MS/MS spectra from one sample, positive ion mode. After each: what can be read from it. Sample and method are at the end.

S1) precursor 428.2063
strong (>30%): 91.0547 [C7H7+] 352.1904 [C22H26NO3+ (C2H4O3 lost)]
medium (5-30%): 85.0653 [C5H9O+] 95.0496 [C6H7O+] 105.0701 [C8H9+] 120.0810 [C8H10N+] 186.1279 [C13H16N+] 200.1069 [C13H14NO+] 201.1145 [C13H15NO+•] 238.1217 292.1693 [C20H22NO+ (C4H8O5 lost)] 294.1487 [C19H20NO2+ (C5H10O4 lost)] 310.1794 [C17H26O5+•] 334.1791
weak (<5%): 145.1015 [C11H13+] 226.1221 268.1693 [C18H22NO+ (C6H8O5 lost)] 276.1372
Result: Ion C24H30NO6+, likely [M+H]+ of C24H29NO6; structure open. Confidence 0.91. RT = 3.2 min

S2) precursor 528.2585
strong (>30%): 91.0548 [C7H7+] 120.0810 [C8H10N+] 390.2059 [C25H28NO3+ (C4H10O5 lost)] 416.2222 [C27H30NO3+ (C2H8O5 lost)] 434.2321 [C27H32NO4+ (C2H6O4 lost)]
medium (5-30%): 105.0701 [C8H9+] 109.0651 [C7H9O+] 119.0856 [C9H11+] 121.0651 [C8H9O+] 135.0805 [C9H11O+] 147.0798 [C10H11O+] 171.0803 [C12H11O+] 200.1066 [C13H14NO+] 226.1228 [C15H16NO+] 236.1070 [C16H14NO+] 264.1378 [C18H18NO+] 372.1951 [C22H28O5+•] 398.2118 [C27H28NO2+ (C2H10O6 lost)]
Result: Ion C29H38NO8+, likely [M+H]+ of C29H37NO8; structure open. Class: Isoindoles and derivatives. Confidence 0.96. RT = 3.2 min.
Candidates for C29H37NO8 [M+H]+, with the chance of each: COC(=O)OC12C(=O)NC(Cc3ccccc3)C1C(C)C1(C)OC1C2C=CCC(C)C(=O)C(C)(O)CC=O, p=15% | Cytochalasin Z19, C=C1C(C)C2C(Cc3ccccc3)NC(=O)C2(OC(=O)OC)C(C=CCC(C)C(=O)C(C)(O)CC=O)C1O, p=6% | something else, p=79%

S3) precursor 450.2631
strong (>30%): 120.0810 [C8H10N+] 350.2112 [C23H28NO2+ (C5H8O2 lost)] 374.1724 414.2440 [C28H32NO2+ (2 H2O lost)] 432.2541 [C28H34NO3+ (H2O lost)]
medium (5-30%): 91.0548 [C7H7+] 95.0860 [C7H11+] 119.0858 [C9H11+] 133.1007 [C10H13+] 145.1010 [C11H13+] 173.0961 [C12H13O+] 174.0911 [C11H12NO+] 185.1323 [C14H17+] 195.1169 [C15H15+] 266.1535 [C18H20NO+ (C10H16O3 lost)] 292.1700 [C20H22NO+ (C8H14O3 lost)] 322.2144 [C19H30O4+•] 450.2656 [C28H36NO4+ (precursor)]
Result: The ion is C28H36NO4+. Confidence 1.00. RT = 3.2 min

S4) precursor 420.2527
strong (>30%): 109.0651 [C7H9O+] 120.0810 [C8H10N+] 402.2421 [C27H32NO2+ (H2O lost)] 420.2528 [C27H34NO3+ (precursor)]
medium (5-30%): 91.0548 [C7H7+] 93.0701 [C7H9+] 105.0702 [C8H9+] 119.0856 [C9H11+] 121.0650 [C8H9O+] 121.1012 [C9H13+] 135.0807 [C9H11O+] 145.1011 [C11H13+] 147.0806 [C10H11O+] 149.0959 [C10H13O+] 172.0756 [C11H10NO+] 266.1530 358.0686 384.2328 [C27H30NO+ (2 H2O lost)]
Result: The ion is C27H34NO3+. Confidence 0.98. RT = 3.2 min

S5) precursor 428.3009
strong (>30%): 172.0967 [C8H14NO3+] 392.2784 410.2895 [C23H40NO5+ (H2O lost)]
medium (5-30%): 55.0550 [C4H7+] 67.0550 [C5H7+] 69.0706 [C5H9+] 81.0705 [C6H9+] 83.0862 [C6H11+] 95.0860 [C7H11+] 96.0812 [C6H10N+] 97.1016 [C7H13+] 108.0810 [C7H10N+] 109.1015 [C8H13+] 126.0913 [C7H12NO+] 154.0865 [C8H12NO2+] 155.0704 [C8H11O3+] 190.1070 [C8H16NO4+] 428.2972 [C23H42NO6+ (precursor)]
Result: The ion is C23H42NO6+. Confidence 0.99. RT = 3.3 min

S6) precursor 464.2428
strong (>30%): 91.0548 [C7H7+] 120.0808 [C8H10N+] 446.2318 [C28H32NO4+ (H2O lost)] 464.2427 [C28H34NO5+ (precursor)]
medium (5-30%): 93.0703 [C7H9+] 99.0446 [C5H7O2+] 105.0703 [C8H9+] 119.0856 [C9H11+] 131.0853 [C10H11+] 133.1013 [C10H13+] 143.0856 [C11H11+] 145.1012 [C11H13+] 161.0961 [C11H13O+] 189.0910 [C12H13O2+] 292.1687 [C17H24O4+•] 308.1638 [C17H24O5+•] 420.2516 428.2207
Result: The ion is C28H34NO5+. Confidence 0.98. RT = 3.3 min

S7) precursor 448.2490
strong (>30%): 91.0548 [C7H7+] 120.0809 [C8H10N+] 145.1011 [C11H13+] 173.0960 [C12H13O+] 292.1697 [C20H22NO+ (C8H12O3 lost)] 404.2570 430.2378 [C28H32NO3+ (H2O lost)] 448.2510 [C28H34NO4+ (precursor)]
medium (5-30%): 105.0699 [C8H9+] 117.0700 [C9H9+] 119.0857 [C9H11+] 121.0652 [C8H9O+] 127.0391 [C6H7O3+] 133.1013 [C10H13+] 174.0915 [C11H12NO+] 266.1525 [C15H22O4+•] 280.1702 [C19H22NO+ (C9H12O3 lost)] 322.2158
Result: The ion is C28H34NO4+. May be an in-source fragment. Confidence 1.00. RT = 3.3 min

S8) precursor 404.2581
strong (>30%): 83.0498 [C5H7O+] 120.0809 [C8H10N+] 145.1012 [C11H13+] 173.0961 [C12H13O+] 292.1695 [C20H22NO+ (C7H12O lost)] 404.2576 [C27H34NO2+ (precursor)]
medium (5-30%): 55.0551 [C4H7+] 91.0548 [C7H7+] 105.0702 [C8H9+] 107.0858 [C8H11+] 119.0855 [C9H11+] 125.0959 [C8H13O+] 133.1011 [C10H13+] 147.1170 [C11H15+] 174.0917 [C11H12NO+] 266.1530 280.1701 [C19H22NO+ (C8H12O lost)] 322.2159
Result: The ion is C27H34NO2+. May be an in-source fragment. Confidence 0.93. RT = 3.3 min

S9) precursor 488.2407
strong (>30%): 444.2505 [C27H35NNaO3+ (CO2 lost)] 488.2414 [C28H35NNaO5+ (precursor)]
medium (5-30%): 68.9261 85.9751 172.0737 [C9H11NNaO+] 421.2000 [C24H30NaO5+ (C4H5N lost)]
Result: The ion is C28H35NNaO5+. Another ion of the same compound would help confirm this. Confidence 0.98. RT = 3.3 min

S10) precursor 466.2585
strong (>30%): 91.0548 [C7H7+] 119.0859 [C9H11+] 120.0811 [C8H10N+] 139.0750 [C8H11O2+] 145.1012 [C11H13+] 173.0964 [C12H13O+] 258.1478 292.1689 404.2589 [C27H34NO2+ (CH2O3 lost)] 430.2370 [C28H32NO3+ (2 H2O lost)] 448.2488 [C28H34NO4+ (H2O lost)] 466.2589 [C28H36NO5+ (precursor)]
medium (5-30%): 93.0702 [C7H9+] 105.0701 [C8H9+] 127.0392 [C6H7O3+] 133.1010 [C10H13+] 172.0758 [C11H10NO+] 322.2160 [C22H28NO+ (C6H8O4 lost)]
Result: The ion is C28H36NO5+. Confidence 1.00. RT = 3.3 min

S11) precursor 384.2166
strong (>30%): 120.0810 [C8H10N+] 145.1012 [C11H13+] 348.1954 [C23H26NO2+ (2 H2O lost)] 366.2059 [C23H28NO3+ (H2O lost)]
medium (5-30%): 91.0547 [C7H7+] 105.0705 [C8H9+] 121.0649 [C8H9O+] 131.0855 [C10H11+] 173.0962 [C12H13O+] 173.1325 [C13H17+] 201.1275 [C14H17O+ (C9H13NO3 lost)] 229.1225 [C15H17O2+ (C8H13NO2 lost)] 242.1171 257.1407 [C16H19NO2+•] 292.1693 [C20H22NO+ (C3H8O3 lost)] 303.1746 [C22H23O+ (CH7NO3 lost)] 320.2007 [C22H26NO+ (CH2O2 + H2O lost)] 384.2164 [C23H30NO4+ (precursor)]
Result: The ion is C23H30NO4+. Confidence 0.99. RT = 3.3 min

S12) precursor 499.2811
strong (>30%): 145.1011 [C11H13+] 292.1691 464.2428 [C28H34NO5+ (H2O + NH3 lost)]
medium (5-30%): 91.0549 [C7H7+] 119.0855 [C9H11+] 120.0809 [C8H10N+] 121.0651 [C8H9O+] 173.0960 [C12H13O+] 173.1318 174.0912 [C11H12NO+] 201.1274 [C14H17O+] 266.1526 [C15H22O4+•] 320.2009 [C22H26NO+ (C6H13NO5 lost)] 348.1962 [C23H26NO2+ (C5H13NO4 lost)] 400.2264 418.2355 428.2214 [C28H30NO3+ (H9NO3 lost)] 446.2326 [C28H32NO4+ (2 H2O + NH3 lost)]
Result: Ion C28H39N2O6+, likely [M+NH4]+ of C28H35NO6; structure open. Confidence 0.97. RT = 3.4 min

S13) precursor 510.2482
strong (>30%): 91.0547 [C7H7+] 120.0810 [C8H10N+] 416.2219 [C27H30NO3+ (C2H6O4 lost)] 434.2323 [C27H32NO4+ (C2H4O3 lost)]
medium (5-30%): 105.0700 [C8H9+] 117.0700 [C9H9+] 119.0858 [C9H11+] 131.0855 [C10H11+] 135.0804 [C9H11O+] 171.0802 [C12H11O+] 200.1066 [C13H14NO+] 209.1330 [C16H17+] 247.1481 [C19H19+] 252.1370 [C14H20O4+•] 264.1362 [C15H20O4+•] 372.1965 [C25H26NO2+ (C4H10O5 lost)] 398.2113 [C27H28NO2+ (C2H8O5 lost)] 510.2473 [C29H36NO7+ (precursor)]
Result: The ion is C29H36NO7+. Confidence 1.00. RT = 3.4 min

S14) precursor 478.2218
strong (>30%): 91.0548 [C7H7+] 120.0810 [C8H10N+] 125.0598 [C7H9O2+] 131.0856 [C10H11+] 159.0804 [C11H11O+] 258.1487 [C16H20NO2+] 434.2330 [C27H32NO4+ (CO2 lost)] 460.2109 478.2214 [C28H32NO6+ (precursor)]
medium (5-30%): 93.0703 [C7H9+] 119.0857 [C9H11+] 146.0601 [C9H8NO+] 149.0959 [C10H13O+] 155.0701 [C8H11O3+] 177.0907 [C11H13O2+] 186.1278 [C13H16N+] 336.1950 416.2213 [C27H30NO3+ (CH2O3 lost)]
Result: The ion is C28H32NO6+. Confidence 1.00. RT = 3.4 min

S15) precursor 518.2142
strong (>30%): 474.2249 [C27H33NNaO5+ (CO2 lost)] 518.2146 [C28H33NNaO7+ (precursor)]
medium (5-30%): 365.1589 428.2180 430.1969 456.2148 [C27H31NNaO4+ (CH2O3 lost)]
weak (<5%): 91.9707 184.0737 240.1005 [C13H15NNaO2+] 268.1315 [C15H19NNaO2+] 316.1321 319.1561 322.1416 347.1478 383.1711 410.2107 438.1990 474.1554
Result: The ion is C28H33NNaO7+. Class: Cytochalasans. May be an in-source fragment. Confidence 1.00. RT = 3.4 min

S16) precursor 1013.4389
strong (>30%): 474.2246 518.2144
medium (5-30%): 456.2138 [C27H31NNaO4+]
weak (<5%): 365.1596 383.1698 428.2195 [C26H31NNaO3+] 430.1983
Result: The ion is C56H66N2NaO14+. Confidence 0.98. RT = 3.4 min

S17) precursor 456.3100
strong (>30%): 91.0547 [C7H7+] 95.0860 [C7H11+] 107.0859 [C8H11+] 117.0701 [C9H9+] 152.1069 [C9H14NO+] 438.3000 [C28H40NO3+ (H2O lost)]
medium (5-30%): 93.0704 [C7H9+] 105.0703 [C8H9+] 109.1016 [C8H13+] 119.0858 [C9H11+] 121.1014 [C9H13+] 134.0965 [C9H12N+] 176.1069 [C11H14NO+] 227.1791 [C17H23+] 287.2000 305.2106 [C19H29O3+ (C9H13NO lost)] 420.2891 [C28H38NO2+ (2 H2O lost)] 456.3100 [C28H42NO4+ (precursor)]
Result: The ion is C28H42NO4+. Confidence 0.99. RT = 3.4 min

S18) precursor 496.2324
strong (>30%): 91.0547 [C7H7+] 120.0808 [C8H10N+] 159.0797 416.2216 [C27H30NO3+ (CH4O4 lost)] 434.2328 [C27H32NO4+ (CH2O3 lost)]
medium (5-30%): 69.0342 105.0701 [C8H9+] 119.0857 [C9H11+] 125.0598 [C7H9O2+] 131.0854 [C10H11+] 135.0803 [C9H11O+] 143.0854 [C11H11+] 200.1072 [C13H14NO+] 226.1221 240.1380 [C16H18NO+] 252.1374 258.1485 [C16H20NO2+] 264.1382 [C18H18NO+]
Result: C28H33NO7, [M+H]+: Cytochalasine or an isomer (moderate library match). CC1CC=CC2C3OC3(C)C(C)C3C(Cc4ccccc4)N=C(O)C23OC(=O)OC=CC(C)(O)C1=O. Compound class: Alkaloids and derivatives > Cytochalasans. RT = 3.4 min

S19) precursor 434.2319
strong (>30%): 91.0548 [C7H7+] 120.0810 [C8H10N+] 159.0803 [C11H11O+] 416.2222 [C27H30NO3+ (H2O lost)] 434.2323 [C27H32NO4+ (precursor)]
medium (5-30%): 69.0341 [C4H5O+] 105.0703 [C8H9+] 109.0652 [C7H9O+] 131.0857 [C10H11+] 133.1014 [C10H13+] 135.0805 [C9H11O+] 145.1007 [C11H13+] 236.1067 [C16H14NO+ (C11H18O3 lost)] 240.1383 [C16H18NO+ (C11H14O3 lost)] 258.1489 [C16H20NO2+ (C11H12O2 lost)] 264.1383 [C18H18NO+ (C9H14O3 lost)] 290.1535 [C20H20NO+ (C7H12O3 lost)] 398.2104
Result: The ion is C27H32NO4+. Confidence 0.98. RT = 3.5 min.
Candidates for C27H31NO4 [M+H]+, with the chance of each: Asperchalasin F, CC1=CC(=O)OC1C(C)CC=CC1=C2C(=O)NC(Cc3ccccc3)C2C(C)C(C)C1=O, p=22% | something else, p=78%

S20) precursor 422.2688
strong (>30%): 120.0809 [C8H10N+] 125.0962 [C8H13O+] 145.1012 [C11H13+] 155.1065 [C9H15O2+] 292.1699 [C20H22NO+ (C7H14O2 lost)] 310.1797 [C20H24NO2+ (C7H12O lost)] 404.2580 [C27H34NO2+ (H2O lost)] 422.2685 [C27H36NO3+ (precursor)]
medium (5-30%): 91.0548 [C7H7+] 93.0705 [C7H9+] 105.0702 [C8H9+] 111.0810 [C7H11O+] 119.0854 [C9H11+] 121.1013 [C9H13+] 151.1116 [C10H15O+] 266.1530 268.1692 [C18H22NO+ (C9H14O2 lost)] 386.2465
Result: The ion is C27H36NO3+. Confidence 0.96. RT = 3.5 min

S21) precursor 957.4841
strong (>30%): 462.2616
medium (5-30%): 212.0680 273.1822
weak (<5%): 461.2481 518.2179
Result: No confident match or formula. RT = 3.5 min

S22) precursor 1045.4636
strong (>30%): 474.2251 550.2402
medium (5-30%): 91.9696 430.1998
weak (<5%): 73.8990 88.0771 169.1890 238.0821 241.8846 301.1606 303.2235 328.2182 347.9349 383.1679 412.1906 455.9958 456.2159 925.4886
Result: No confident match or formula. RT = 3.5 min

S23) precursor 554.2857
strong (>30%): 160.0756 [C10H10NO+] 186.0912 [C12H12NO+] 411.2061 [C27H27N2O2+ (C3H13NO5 lost)] 429.2169 [C27H29N2O3+ (C3H11NO4 lost)]
medium (5-30%): 91.0546 [C7H7+] 120.0808 [C8H10N+] 154.0862 [C8H12NO2+] 161.0833 [C10H11NO+•] 162.0911 [C10H12NO+] 200.1069 [C13H14NO+] 226.1228 [C15H16NO+] 264.1382 [C18H18NO+] 320.1514 338.1605 [C17H24NO6+] 366.1868 394.1760 [C22H24N3O4+ (C8H16O3 lost)] 418.2354 [C22H32N3O5+ (C8H8O2 lost)] 461.2425 [C25H35NO7+•]
Result: The ion is C30H40N3O7+. Confidence 0.95. RT = 3.5 min

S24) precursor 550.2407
strong (>30%): 430.1988 [C25H29NNaO4+ (C4H8O4 lost)] 474.2248 [C27H33NNaO5+ (C2H4O3 lost)] 550.2406 [C29H37NNaO8+ (precursor)]
medium (5-30%): 339.1453 [C17H23O7+] 412.1889 [C25H27NNaO3+ (C4H10O5 lost)]
weak (<5%): 152.1612 212.1360 240.0998 [C13H15NNaO2+] 249.1818 316.1312 321.1335 331.1558 359.7693 383.1682 456.2155 [C27H31NNaO4+ (C2H6O4 lost)]
Result: Ion C29H37NNaO8+, likely [M+Na]+ of C29H37NO8; structure open. Class: Isoindoles and derivatives. Confidence 0.96. RT = 3.5 min.
Candidates for C29H37NO8 [M+Na]+, with the chance of each: COC(=O)OC12C(=O)NC(Cc3ccccc3)C1C(C)C1(C)OC1C2C=CCC(C)C(=O)C(C)(O)CC=O, p=41% | Cytochalasin Z19, C=C1C(C)C2C(Cc3ccccc3)NC(=O)C2(OC(=O)OC)C(C=CCC(C)C(=O)C(C)(O)CC=O)C1O, p=9% | something else, p=50%

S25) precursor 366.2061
strong (>30%): 91.0549 [C7H7+] 120.0810 [C8H10N+] 145.1011 [C11H13+] 292.1693 [C20H22NO+ (C3H6O2 lost)] 348.1954 [C23H26NO2+ (H2O lost)] 366.2054 [C23H28NO3+ (precursor)]
medium (5-30%): 105.0701 [C8H9+] 119.0854 [C9H11+] 121.0648 [C8H9O+] 131.0855 [C10H11+] 173.0960 [C12H13O+ (C11H15NO2 lost)] 173.1324 [C13H17+ (C10H11NO3 lost)] 186.0907 195.1166 [C15H15+ (C8H13NO3 lost)] 201.1285 [C14H17O+ (C9H11NO2 lost)] 242.1175 [C15H16NO2+ (C8H12O lost)] 305.1910 [C22H25O+ (CH3NO2 lost)] 320.1994
Result: The ion is C23H28NO3+. Confidence 0.99. RT = 3.5 min

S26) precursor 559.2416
strong (>30%): 483.2256 [C28H32N2NaO4+ (C2H4O3 lost)] 559.2399 [C30H36N2NaO7+ (precursor)]
medium (5-30%): 200.0683 [C10H11NNaO2+] 291.1232 [C16H19O5+] 342.1342 [C19H20NO5+] 451.1994 [C27H28N2NaO3+ (C3H8O4 lost)] 453.2136 [C24H32NNaO6+•] 518.2151 [C28H33NNaO7+ (C2H3N lost)]
weak (<5%): 417.1008 465.2127
Result: The ion is C30H36N2NaO7+. Another ion of the same compound would help confirm this. Confidence 0.95. RT = 3.5 min

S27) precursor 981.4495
strong (>30%): 474.2252 [C27H33NNaO5+] 518.2139 [C37H28NO2+]
medium (5-30%): 442.2362 [C27H33NNaO3+] 456.2121 486.2239 [C37H28N+]
weak (<5%): 240.0992 337.1651 345.2044 365.1616 383.1703 [C19H27O8+] 416.8258 428.2178 430.1949 458.2238 502.2200 619.0476 832.0350 943.3682
Result: Ion C56H66N2NaO12+, likely [2M+Na]+ of C28H33NO6; structure open. Another ion of the same compound would help confirm this. Confidence 0.92. RT = 3.6 min

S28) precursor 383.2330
strong (>30%): 348.1952 366.2062 [C23H28NO3+ (NH3 lost)]
medium (5-30%): 91.0548 [C7H7+] 120.0810 [C8H10N+] 121.0649 [C8H9O+] 131.0854 [C10H11+] 145.1014 [C11H13+] 173.0959 [C12H13O+] 173.1328 [C13H17+] 195.1167 [C15H15+ (C8H16N2O3 lost)] 201.1275 [C14H17O+ (C9H14N2O2 lost)] 207.1169 [C16H15+ (C7H16N2O3 lost)] 214.1239 [C14H16NO+ (C9H15NO2 lost)] 242.1170 292.1701 [C20H22NO+ (C3H9NO2 lost)] 305.1887 320.2008 [C22H26NO+ (CH5NO2 lost)]
weak (<5%): 74.0108
Result: Ion C23H31N2O3+, likely [M+NH4]+ of C23H27NO3; structure open. Class: Isoindoles and derivatives. Confidence 0.79. RT = 3.6 min

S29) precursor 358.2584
strong (>30%): 84.0451 [C4H6NO+] 188.0917 [C8H14NO4+ (C11H22O lost)] 358.2583 [C19H36NO5+ (precursor)]
medium (5-30%): 57.0707 [C4H9+] 68.0502 [C4H6N+] 69.0342 [C4H5O+] 71.0862 [C5H11+] 81.0706 [C6H9+] 85.0291 [C4H5O2+] 86.0607 [C4H8NO+] 87.0447 [C4H7O2+] 95.0862 [C7H11+] 96.0449 [C5H6NO+] 104.0710 [C4H10NO2+] 110.0603 [C6H8NO+] 122.0814 [C4H12NO3+] 170.0813 [C8H12NO3+ (C11H24O2 lost)] 340.2482 [C19H34NO4+ (H2O lost)]
Result: The ion is C19H36NO5+. Confidence 0.97. RT = 3.6 min

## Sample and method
Sample origin: Solanum tuberosum
Mass spectrometer: Orbitrap
Extract: methanol with 1% acetic acid
Material: tuber skin (periderm)
